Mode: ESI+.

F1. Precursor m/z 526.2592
86.047;0.124|110.028;0.977 [C5H3FN2+•]|111.031;0.050|127.048;0.045|138.029;0.046 [C5H4N3O2+]|155.048;0.060|156.043;0.082|166.028;0.056|181.077;0.051 [C9H10FN2O+]|187.042;0.129 [C9H4FN4+]|188.042;0.068|209.077;0.181|227.090;1.000|228.094;0.106|340.184;0.048|341.205;0.066|391.200;0.075|409.212;0.103|437.207;0.131|508.248;0.168 [C26H31FN7O3+]|509.250;0.045|526.259;0.379 [C26H33FN7O4+ (precursor)]
Result: Formula C26H32FN7O4 ([M+H]+), rings plus double bonds: 14. No structure assigned. RT = 0.7 min

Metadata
Mass spectrometer: impact HD
Sample: treatment: coffee extract; extract: 50% methanol-water; time: 48 h; medium: diluted BHI; setting: anaerobic; run type: medium control
Title: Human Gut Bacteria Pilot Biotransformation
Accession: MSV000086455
